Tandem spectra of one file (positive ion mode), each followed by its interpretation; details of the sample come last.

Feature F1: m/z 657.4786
59.0494; 100 [C3H7O+],
117.0912; 21 [C6H13O2+],
57.0338; 10 [C3H5O+],
115.0756; 4 [C6H11O2+],
89.0599; 4,
175.1330; 3,
99.0806; 3
Call: [M+H]+ of C33H68O12: PPG (11), CC(O)COC(C)COC(C)COC(C)COC(C)COC(C)COC(C)COC(C)COC(C)COC(C)COC(C)CO. Class: Organooxygen compounds. Elutes at 18.7 min.
Structure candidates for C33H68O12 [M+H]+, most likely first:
PPG (11), CC(O)COC(C)COC(C)COC(C)COC(C)COC(C)COC(C)COC(C)COC(C)COC(C)COC(C)CO (93%)
other (7%)

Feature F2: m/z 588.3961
89.0598; 100 [C4H9O2+],
59.0494; 34 [C3H7O+],
145.1225; 29 [C8H17O2+],
101.0963; 21 [C6H13O+],
133.0861; 19 [C6H13O3+],
57.0701; 17 [C4H9+],
103.0755; 10 [C5H11O2+],
87.0442; 10 [C4H7O2+],
55.0545; 8 [C4H7+],
73.0649; 7 [C4H9O+],
81.0312; 7,
147.1018; 7 [C7H15O3+],
131.1068; 6 [C7H15O2+],
189.1489; 6 [C10H21O3+],
87.0806; 5 [C5H11O+],
101.0599; 5 [C5H9O2+],
117.0910; 5 [C6H13O2+],
90.0632; 5
Call: Ion C27H58NO12+, likely [M+NH4]+ of C27H54O12; structure open. Elutes at 19.6 min.

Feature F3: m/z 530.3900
89.0598; 100 [C4H9O2+],
59.0494; 28 [C3H7O+],
147.1017; 19 [C7H15O3+],
133.0861; 9 [C6H13O3+],
103.0755; 8 [C5H11O2+],
87.0442; 7 [C4H7O2+],
117.0911; 7 [C6H13O2+],
101.0599; 3,
73.0285; 3,
205.1437; 3,
57.0338; 2,
129.0911; 2,
102.0676; 2
Call: Ion C25H56NO10+, likely [M+NH4]+ of C25H52O10; structure open. Elutes at 17.0 min.
Structure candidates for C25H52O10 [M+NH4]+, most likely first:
CC(CO)OCC(C)OCC(C)OCC(C)OCC(C)OCC(C)OCC(C)OCCOCCO (in silico) (8%)
COCC(O)COC(C)COC(C)COC(C)COC(C)COC(C)COC(C)COC(C)CO (3%)
other (89%)

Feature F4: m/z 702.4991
85.0649; 100 [C5H9O+],
87.0442; 76 [C4H7O2+],
57.0338; 69 [C3H5O+],
129.0911; 58 [C7H13O2+],
89.0598; 58 [C4H9O2+],
143.1068; 54 [C8H15O2+],
101.0599; 51 [C5H9O2+],
59.0494; 48 [C3H7O+],
87.0806; 35 [C5H11O+],
103.0755; 24 [C5H11O2+],
81.0700; 18 [C6H9+],
133.0861; 18 [C6H13O3+],
99.0806; 16 [C6H11O+],
73.0285; 15 [C3H5O2+],
131.1068; 11 [C7H15O2+],
147.1016; 11 [C7H15O3+],
69.0700; 10 [C5H9+],
187.1331; 9 [C10H19O3+]
Call: Ion C34H72NO13+, likely [M+NH4]+ of C34H68O13; structure open. Elutes at 18.2 min.

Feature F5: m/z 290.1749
244.1697; 100 [C16H22NO+ (loss of CH2O2)],
154.0500; 73 [C7H8NO3+],
290.1750; 70 [precursor],
149.1327; 62 [C11H17+],
137.1327; 30 [C10H17+],
123.1170; 26 [C9H15+],
196.0971; 24 [C10H14NO3+ (loss of C7H10)],
234.1127; 23 [C13H16NO3+ (loss of C4H8)],
108.0445; 22 [C6H6NO+],
95.0856; 21 [C7H11+],
182.0815; 20 [C9H12NO3+],
135.1171; 17 [C10H15+],
109.1013; 16 [C8H13+],
215.1434; 15 [C15H19O+ (loss of C2H5NO2)],
187.1485; 15 [C14H19+],
107.0856; 14 [C8H11+],
150.0915; 13 [C9H12NO+],
210.1127; 12 [C11H16NO3+ (loss of C6H8)]
Call: Composition C17H24NO3+; not identified further. Elutes at 18.3 min.

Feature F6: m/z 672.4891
57.0338; 100 [C3H5O+],
59.0494; 73 [C3H7O+],
85.0649; 33 [C5H9O+],
143.1069; 32 [C8H15O2+],
101.0599; 30 [C5H9O2+],
89.0599; 27 [C4H9O2+],
115.0755; 20 [C6H11O2+],
103.0755; 18 [C5H11O2+],
131.0705; 17 [C6H11O3+],
99.0806; 17 [C6H11O+],
87.0806; 17 [C5H11O+],
87.0442; 16 [C4H7O2+],
129.0911; 12 [C7H13O2+],
81.0700; 11 [C6H9+],
157.1225; 11 [C9H17O2+],
117.0912; 11 [C6H13O2+],
73.0285; 6 [C3H5O2+],
69.0700; 6 [C5H9+]
Call: Ion C33H70NO12+, likely [M+NH4]+ of C33H66O12; structure open. Elutes at 18.7 min.

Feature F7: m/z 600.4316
85.0649; 100 [C5H9O+],
87.0442; 62 [C4H7O2+],
129.0911; 51 [C7H13O2+],
57.0338; 50 [C3H5O+],
89.0598; 46 [C4H9O2+],
143.1068; 43 [C8H15O2+],
59.0494; 42 [C3H7O+],
101.0599; 42 [C5H9O2+],
87.0806; 29 [C5H11O+],
103.0755; 19 [C5H11O2+],
81.0700; 14 [C6H9+],
99.0806; 13 [C6H11O+],
73.0285; 12 [C3H5O2+],
131.1068; 12 [C7H15O2+],
133.0861; 10 [C6H13O3+],
69.0700; 9 [C5H9+],
187.1331; 9 [C10H19O3+],
55.0545; 8 [C4H7+]
Call: Ion C29H62NO11+, likely [M+NH4]+ of C29H58O11; structure open. Elutes at 17.8 min.

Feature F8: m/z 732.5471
59.0494; 100 [C3H7O+],
117.0912; 30 [C6H13O2+],
89.0599; 18 [C4H9O2+ (piece *COC(C)CO)],
57.0338; 11 [C3H5O+],
115.0755; 6 [C6H11O2+],
101.0963; 6 [C6H13O+],
133.0861; 5 [C6H13O3+],
175.1331; 5 [C9H19O3+],
99.0806; 4 [C6H11O+],
87.0442; 4,
145.1225; 3,
57.0701; 2,
103.0756; 2
Call: [M+NH4]+ of C36H74O13: PPG (12), CC(O)COC(C)COC(C)COC(C)COC(C)COC(C)COC(C)COC(C)COC(C)COC(C)COC(C)COC(C)CO. Class: Organooxygen compounds. Elutes at 19.1 min.
Structure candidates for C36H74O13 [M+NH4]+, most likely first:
PPG (12), CC(O)COC(C)COC(C)COC(C)COC(C)COC(C)COC(C)COC(C)COC(C)COC(C)COC(C)COC(C)CO (92%)
other (8%)

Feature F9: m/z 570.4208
57.0338; 100 [C3H5O+],
143.1069; 56 [C8H15O2+],
85.0649; 52 [C5H9O+],
59.0494; 52 [C3H7O+],
101.0599; 38 [C5H9O2+],
87.0806; 33 [C5H11O+],
87.0442; 20 [C4H7O2+],
103.0755; 20 [C5H11O2+],
99.0806; 18 [C6H11O+],
89.0599; 17 [C4H9O2+],
129.0912; 17 [C7H13O2+],
81.0700; 16 [C6H9+],
115.0754; 10 [C6H11O2+],
157.1227; 10 [C9H17O2+],
69.0701; 8 [C5H9+],
549.3272; 8,
73.0284; 8 [C3H5O2+],
117.0911; 6 [C6H13O2+]
Call: Ion C28H60NO10+, likely [M+NH4]+ of C28H56O10; structure open. Class: Organooxygen compounds. Elutes at 18.3 min.

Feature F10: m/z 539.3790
57.0338; 100 [C3H5O+],
59.0494; 78 [C3H7O+],
89.0599; 71 [C4H9O2+],
85.0649; 47 [C5H9O+],
87.0442; 38 [C4H7O2+],
101.0599; 36 [C5H9O2+],
103.0756; 31 [C5H11O2+],
143.1068; 24 [C8H15O2+],
133.0862; 21 [C6H13O3+],
87.0807; 19 [C5H11O+],
129.0912; 18 [C7H13O2+],
99.0806; 16 [C6H11O+],
73.0285; 14 [C3H5O2+],
69.0700; 13 [C5H9+],
115.0755; 13 [C6H11O2+],
81.0700; 11 [C6H9+],
80.0546; 11,
102.0677; 10
Call: Composition C27H55O10+; not identified further. This ion alone may not settle the call. Elutes at 17.9 min.

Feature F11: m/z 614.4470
59.0494; 100 [C3H7O+],
57.0338; 64 [C3H5O+],
85.0649; 57 [C5H9O+],
143.1068; 43 [C8H15O2+],
101.0599; 36 [C5H9O2+],
87.0442; 32 [C4H7O2+],
115.0755; 28 [C6H11O2+],
89.0598; 25 [C4H9O2+],
129.0911; 23 [C7H13O2+],
87.0806; 22 [C5H11O+],
117.0911; 21 [C6H13O2+],
103.0755; 20 [C5H11O2+],
99.0806; 16 [C6H11O+],
131.0704; 13 [C6H11O3+],
81.0700; 12 [C6H9+],
69.0701; 8 [C5H9+],
73.0285; 8 [C3H5O2+],
97.0649; 7 [C6H9O+]
Call: Ion C30H64NO11+, likely [M+NH4]+ of C30H60O11; structure open. Class: Organooxygen compounds. Elutes at 18.2 min.

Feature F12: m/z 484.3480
101.0599; 100 [C5H9O2+],
59.0494; 69 [C3H7O+],
89.0599; 21 [C4H9O2+],
117.0912; 15 [C6H13O2+],
159.1017; 14 [C8H15O3+],
141.0913; 13 [C8H13O2+],
133.0861; 11 [C6H13O3+],
55.0545; 8 [C4H7+],
57.0338; 7 [C3H5O+],
115.0756; 6 [C6H11O2+],
103.0755; 5 [C5H11O2+],
73.0286; 5 [C3H5O2+],
207.2637; 5,
73.0649; 5 [C4H9O+],
87.0442; 5 [C4H7O2+],
129.0913; 5 [C7H13O2+],
60.0528; 4,
99.0808; 3
Call: Ion C23H50NO9+, likely [M+NH4]+ of C23H46O9; structure open. Elutes at 17.6 min.

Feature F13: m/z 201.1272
201.1276; 100 [precursor],
183.1171; 16 [C14H15+ (loss of H2O)],
159.1170; 9 [C12H15+ (loss of C2H2O)],
159.0807; 8 [C11H11O+ (loss of C3H6)],
131.0857; 7 [C10H11+ (loss of C4H6O)],
143.0858; 5 [C11H11+ (loss of C3H6O)],
157.1014; 5 [C12H13+ (loss of C2H4O)],
145.0650; 5 [C10H9O+ (loss of C4H8)],
145.1014; 4 [C11H13+ (loss of C3H4O)],
117.0700; 3 [C9H9+ (loss of C5H8O)],
69.0700; 3 [C5H9+],
173.1327; 3 [C13H17+ (loss of CO)],
129.0700; 2 [C10H9+ (loss of C4H8O)],
173.0964; 2 [C12H13O+ (loss of C2H4)],
155.0858; 1 [C12H11+ (loss of C2H6O)],
141.0701; 1 [C11H9+ (loss of C3H8O)],
91.0543; 1 [C7H7+],
73.0649; 1 [C4H9O+]
Call: Composition C14H17O+; not identified further. Elutes at 18.9 min.

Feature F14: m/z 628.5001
89.0598; 100 [C4H9O2+],
71.0857; 86 [C5H11+],
85.1013; 73 [C6H13+],
57.0702; 56 [C4H9+],
59.0494; 46 [C3H7O+],
103.0755; 31 [C5H11O2+],
133.0861; 30 [C6H13O3+],
87.0442; 14 [C4H7O2+],
87.0806; 10 [C5H11O+],
147.1017; 9 [C7H15O3+],
73.0649; 8 [C4H9O+],
83.0856; 8 [C6H11+],
101.0599; 8 [C5H9O2+],
131.1067; 8 [C7H15O2+],
99.1170; 7 [C7H15+],
69.0700; 7 [C5H9+],
117.0911; 6 [C6H13O2+],
73.0285; 5 [C3H5O2+]
Call: Ion C32H70NO10+, likely [M+NH4]+ of C32H66O10; structure open. Class: Organooxygen compounds. Elutes at 20.7 min.
Structure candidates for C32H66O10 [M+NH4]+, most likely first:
CCCCCCCCCCOCC(C)OCC(C)OCC(C)OCC(C)OCCOCCOCCOCCOCCO (in silico) (17%)
other (83%)

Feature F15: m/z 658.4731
85.0649; 100 [C5H9O+],
57.0338; 85 [C3H5O+],
143.1068; 66 [C8H15O2+],
87.0442; 57 [C4H7O2+],
59.0494; 56 [C3H7O+],
101.0599; 56 [C5H9O2+],
89.0598; 48 [C4H9O2+],
129.0911; 46 [C7H13O2+],
87.0806; 38 [C5H11O+],
103.0755; 26 [C5H11O2+],
99.0806; 20 [C6H11O+],
81.0700; 15 [C6H9+],
73.0285; 15 [C3H5O2+],
133.0860; 11 [C6H13O3+],
69.0700; 11 [C5H9+],
131.1068; 11 [C7H15O2+],
147.1017; 8 [C7H15O3+],
117.0911; 8 [C6H13O2+]
Call: Ion C32H68NO12+, likely [M+NH4]+ of C32H64O12; structure open. Elutes at 18.2 min.

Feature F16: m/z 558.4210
89.0598; 100 [C4H9O2+],
145.1225; 34 [C8H17O2+],
101.0962; 24 [C6H13O+],
59.0494; 18 [C3H7O+],
57.0701; 11 [C4H9+],
131.1068; 8 [C7H15O2+],
87.0442; 8 [C4H7O2+],
103.0754; 8 [C5H11O2+],
55.0545; 7 [C4H7+],
83.0856; 5 [C6H11+],
133.0860; 5 [C6H13O3+],
73.0649; 5 [C4H9O+],
203.1644; 4 [C11H23O3+],
147.1017; 4 [C7H15O3+],
87.0806; 4 [C5H11O+],
117.0910; 3,
189.1487; 3,
101.0598; 3
Call: Ion C27H60NO10+, likely [M+NH4]+ of C27H56O10; structure open. Class: Organooxygen compounds. Elutes at 18.3 min.

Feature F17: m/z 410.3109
57.0338; 100 [C3H5O+],
59.0494; 36 [C3H7O+],
143.1068; 36 [C8H15O2+],
101.0599; 28 [C5H9O2+],
85.0649; 27 [C5H9O+],
99.0806; 22 [C6H11O+],
87.0806; 19 [C5H11O+],
103.0755; 14 [C5H11O2+],
81.0700; 12 [C6H9+],
115.0754; 12 [C6H11O2+],
157.1224; 11 [C9H17O2+],
347.2222; 9,
73.0285; 7 [C3H5O2+],
69.0701; 7 [C5H9+],
89.0598; 6 [C4H9O2+],
117.0912; 5 [C6H13O2+],
161.1175; 4 [C8H17O3+],
87.0443; 4 [C4H7O2+]
Call: Ion C20H44NO7+, likely [M+NH4]+ of C20H40O7; structure open. Elutes at 17.4 min.

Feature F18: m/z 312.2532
277.2165; 100 [C18H29O2+ (loss of H2O + NH3)],
295.2270; 71 [C18H31O3+ (loss of NH3)],
165.1277; 22 [C11H17O+],
113.0962; 14 [C7H13O+],
294.1594; 10,
81.0700; 9 [C6H9+],
112.0758; 9,
109.1013; 9 [C8H13+],
294.2430; 9 [C18H32NO2+ (loss of H2O)],
95.0857; 8 [C7H11+],
207.1383; 7,
147.1170; 7 [C11H15+],
85.1014; 7 [C6H13+],
121.1014; 7 [C9H13+],
151.1121; 6 [C10H15O+],
131.0854; 6 [C10H11+],
119.0858; 5 [C9H11+],
125.0961; 5 [C8H13O+]
Call: Composition C18H34NO3+; not identified further. Elutes at 17.8 min.

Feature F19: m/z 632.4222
89.0599; 100 [C4H9O2+],
59.0494; 35 [C3H7O+],
145.1225; 31 [C8H17O2+],
133.0861; 22 [C6H13O3+],
101.0963; 21 [C6H13O+],
57.0702; 17 [C4H9+],
103.0755; 13 [C5H11O2+],
87.0442; 12 [C4H7O2+],
189.1487; 7 [C10H21O3+],
73.0649; 7 [C4H9O+],
131.1068; 7 [C7H15O2+],
55.0545; 7 [C4H7+],
177.1124; 6 [C8H17O4+],
101.0599; 6 [C5H9O2+],
117.0912; 5 [C6H13O2+],
147.1018; 5 [C7H15O3+],
83.0856; 5 [C6H11+],
67.0156; 5
Call: Ion C29H62NO13+, likely [M+NH4]+ of C29H58O13; structure open. Elutes at 19.5 min.

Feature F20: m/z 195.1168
195.1170; 100 [precursor],
180.0936; 11 [C14H12+•],
167.0857; 5 [C13H11+ (loss of C2H4)],
165.0701; 4 [C13H9+ (loss of C2H6)],
107.0857; 3 [C8H11+ (loss of C7H4)],
135.0805; 2,
138.0664; 2,
153.0701; 2 [C12H9+ (loss of C3H6)],
181.0711; 2,
135.1169; 2,
163.0397; 1,
121.1013; 1,
95.0856; 1 [C7H11+],
177.1637; 1,
177.1276; 1,
149.1327; 1,
81.0700; 1 [C6H9+],
93.0700; 1 [C7H9+]
Call: Composition C15H15+; not identified further. Elutes at 18.7 min.

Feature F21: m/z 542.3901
85.0649; 100 [C5H9O+],
87.0442; 86 [C4H7O2+],
129.0912; 68 [C7H13O2+],
89.0599; 50 [C4H9O2+],
59.0494; 41 [C3H7O+],
143.1069; 38 [C8H15O2+],
57.0338; 35 [C3H5O+],
101.0599; 34 [C5H9O2+],
87.0806; 30 [C5H11O+],
103.0755; 24 [C5H11O2+],
81.0700; 15 [C6H9+],
133.0861; 12 [C6H13O3+],
131.1069; 12 [C7H15O2+],
187.1331; 11 [C10H19O3+],
73.0285; 10 [C3H5O2+],
99.0806; 9 [C6H11O+],
147.1019; 8 [C7H15O3+],
55.0545; 7 [C4H7+]
Call: Ion C26H56NO10+, likely [M+NH4]+ of C26H52O10; structure open. Elutes at 17.3 min.

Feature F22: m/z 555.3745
59.0494; 100 [C3H7O+],
131.0705; 65 [C6H11O3+],
103.0755; 18 [C5H11O2+],
89.0599; 12 [C4H9O2+],
117.0912; 10 [C6H13O2+],
133.0861; 6 [C6H13O3+],
57.0338; 5 [C3H5O+],
87.0442; 4,
73.0285; 2,
85.0650; 2,
175.1333; 2
Call: Composition C27H55O11+; not identified further. Elutes at 17.9 min.

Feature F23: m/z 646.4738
89.0598; 100 [C4H9O2+],
145.1224; 30 [C8H17O2+],
101.0962; 29 [C6H13O+],
59.0494; 28 [C3H7O+],
57.0701; 13 [C4H9+],
131.0704; 11 [C6H11O3+],
103.0755; 10 [C5H11O2+],
55.0545; 10 [C4H7+],
133.0860; 9 [C6H13O3+],
87.0442; 9 [C4H7O2+],
131.1068; 8 [C7H15O2+],
73.0649; 6 [C4H9O+],
83.0857; 6 [C6H11+],
117.0910; 5 [C6H13O2+],
147.1016; 4 [C7H15O3+],
101.0599; 4,
87.0805; 4,
189.1487; 3
Call: Ion C31H68NO12+, likely [M+NH4]+ of C31H64O12; structure open. Class: Organooxygen compounds. Elutes at 18.2 min.

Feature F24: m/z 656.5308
89.0598; 100,
71.0856; 85 [C5H11+],
57.0701; 80 [C4H9+],
85.1013; 66 [C6H13+],
133.0860; 33,
59.0494; 32 [C3H7O+],
117.0911; 18 [C6H13O2+],
87.0442; 17 [C4H7O2+],
103.0755; 14 [C5H11O2+],
99.1169; 12 [C7H15+],
73.0649; 11 [C4H9O+],
177.1120; 8,
87.0806; 8 [C5H11O+],
69.0700; 7 [C5H9+],
97.1014; 5 [C7H13+],
113.1328; 5 [C8H17+],
83.0857; 5 [C6H11+],
101.0600; 4
Call: Ion C34H74NO10+, likely [M+NH4]+ of C34H70O10; structure open. Elutes at 21.5 min.
Structure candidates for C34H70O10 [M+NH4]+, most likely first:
CCCCCCCCCCCCOCC(C)OCC(C)OCC(C)OCC(C)OCCOCCOCCOCCOCCO (26%)
CCCCCCCCCCCCCOCC(C)OCC(C)OCC(C)OCCOCCOCCOCCOCCOCCO (6%)
other (68%)

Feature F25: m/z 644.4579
57.0338; 100 [C3H5O+],
89.0598; 43 [C4H9O2+],
59.0494; 32 [C3H7O+],
85.0649; 30 [C5H9O+],
143.1069; 29 [C8H15O2+],
101.0599; 28 [C5H9O2+],
99.0806; 20 [C6H11O+],
133.0861; 18 [C6H13O3+],
87.0442; 18 [C4H7O2+],
87.0806; 15 [C5H11O+],
103.0755; 13 [C5H11O2+],
129.0912; 11 [C7H13O2+],
81.0700; 8 [C6H9+],
157.1226; 8 [C9H17O2+],
115.0755; 8 [C6H11O2+],
147.1018; 6 [C7H15O3+],
73.0285; 5 [C3H5O2+],
69.0701; 5 [C5H9+]
Call: Ion C31H66NO12+, likely [M+NH4]+ of C31H62O12; structure open. Class: Organooxygen compounds. Elutes at 17.9 min.

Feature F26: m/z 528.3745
85.0649; 100 [C5H9O+],
87.0442; 99 [C4H7O2+],
129.0912; 78 [C7H13O2+],
89.0599; 58 [C4H9O2+],
59.0494; 24 [C3H7O+],
133.0861; 18 [C6H13O3+],
57.0338; 17 [C3H5O+],
87.0806; 17 [C5H11O+],
101.0599; 17 [C5H9O2+],
103.0755; 15 [C5H11O2+],
143.1069; 14 [C8H15O2+],
173.1176; 13 [C9H17O3+],
131.1069; 12 [C7H15O2+],
81.0701; 9 [C6H9+],
73.0649; 9 [C4H9O+],
147.1017; 9 [C7H15O3+],
73.0285; 8 [C3H5O2+],
55.0545; 8 [C4H7+]
Call: Ion C25H54NO10+, likely [M+NH4]+ of C25H50O10; structure open. Elutes at 16.7 min.
Structure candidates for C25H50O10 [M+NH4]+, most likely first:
C=CCOCCOCCOCCOCCOCCOCCOCCOCCOCCOCCCC (21%)
other (79%)

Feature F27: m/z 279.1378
159.0806; 100 [C11H11O+],
131.0857; 56 [C10H11+],
105.0337; 18 [C7H5O+],
279.1382; 12 [precursor],
95.0857; 7 [C7H11+],
233.1324; 6 [C18H17+ (loss of CH2O2)],
91.0543; 6 [C7H7+],
223.0751; 6 [C15H11O2+ (loss of C4H8)],
81.0700; 6 [C6H9+],
261.1279; 5 [C19H17O+ (loss of H2O)],
243.1168; 4 [C19H15+ (loss of 2 H2O)],
109.1014; 4 [C8H13+],
57.0702; 4,
191.1434; 4,
121.1013; 3,
121.0648; 3,
135.1169; 3,
219.1375; 3
Call: Composition C19H19O2+; not identified further. Elutes at 18.5 min.

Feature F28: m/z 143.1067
97.1014; 100 [C7H13+ (loss of CH2O2)],
59.0494; 72 [C3H7O+ (loss of C5H8O)],
143.1069; 55 [precursor],
128.0622; 21,
55.0545; 19 [C4H7+ (loss of C4H8O2)],
71.0857; 13 [C5H11+ (loss of C3H4O2)],
73.0649; 13 [C4H9O+ (loss of C4H6O)],
57.0702; 11 [C4H9+ (loss of C4H6O2)],
101.0599; 10 [C5H9O2+ (loss of C3H6)],
83.0856; 9 [C6H11+ (loss of C2H4O2)],
69.0701; 9 [C5H9+ (loss of C3H6O2)],
115.1120; 5 [C7H15O+ (loss of CO)],
87.0806; 3,
125.0962; 2,
71.0493; 2
Call: Composition C8H15O2+; not identified further. Co-elutes with F25, which gives this ion as a fragment: possibly formed in the source. Elutes at 17.9 min.

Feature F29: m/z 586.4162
57.0338; 100 [C3H5O+],
89.0599; 61 [C4H9O2+],
85.0650; 48 [C5H9O+],
143.1069; 40 [C8H15O2+],
101.0599; 37 [C5H9O2+],
59.0494; 31 [C3H7O+],
133.0861; 27 [C6H13O3+],
87.0443; 27 [C4H7O2+],
87.0806; 21 [C5H11O+],
99.0807; 21 [C6H11O+],
129.0912; 17 [C7H13O2+],
103.0756; 16 [C5H11O2+],
81.0700; 12 [C6H9+],
73.0286; 8 [C3H5O2+],
157.1226; 7 [C9H17O2+],
147.1019; 7 [C7H15O3+],
69.0700; 6 [C5H9+],
73.0649; 6 [C4H9O+]
Call: Ion C28H60NO11+, likely [M+NH4]+ of C28H56O11; structure open. Elutes at 17.4 min.

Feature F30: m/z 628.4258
131.0704; 100 [C6H11O3+],
59.0494; 99 [C3H7O+],
103.0755; 21 [C5H11O2+],
115.0755; 12 [C6H11O2+],
117.0911; 11 [C6H13O2+],
89.0598; 7 [C4H9O2+],
133.0861; 5 [C6H13O3+],
73.0285; 5 [C3H5O2+],
57.0338; 4 [C3H5O+],
102.0678; 3,
124.0805; 3,
97.0650; 3,
175.1329; 3,
85.0650; 3,
87.0442; 3,
146.0938; 2
Call: Ion C30H62NO12+, likely [M+NH4]+ of C30H58O12; structure open. Elutes at 18.1 min.

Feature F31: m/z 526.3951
57.0338; 100 [C3H5O+],
59.0494; 37 [C3H7O+],
143.1068; 33 [C8H15O2+],
99.0806; 20 [C6H11O+],
157.1226; 18 [C9H17O2+],
115.0755; 14 [C6H11O2+],
125.0963; 14 [C8H13O+],
101.0599; 14 [C5H9O2+],
85.0649; 13 [C5H9O+],
103.0755; 10 [C5H11O2+],
87.0806; 10 [C5H11O+],
117.0912; 7 [C6H13O2+],
89.0598; 7 [C4H9O2+],
81.0700; 7 [C6H9+],
117.0547; 6 [C5H9O3+],
83.0857; 5 [C6H11+],
69.0701; 5 [C5H9+],
97.1012; 4 [C7H13+]
Call: Ion C26H56NO9+, likely [M+NH4]+ of C26H52O9; structure open. Elutes at 18.5 min.

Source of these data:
Acquired on: Q Exactive HF
Preparation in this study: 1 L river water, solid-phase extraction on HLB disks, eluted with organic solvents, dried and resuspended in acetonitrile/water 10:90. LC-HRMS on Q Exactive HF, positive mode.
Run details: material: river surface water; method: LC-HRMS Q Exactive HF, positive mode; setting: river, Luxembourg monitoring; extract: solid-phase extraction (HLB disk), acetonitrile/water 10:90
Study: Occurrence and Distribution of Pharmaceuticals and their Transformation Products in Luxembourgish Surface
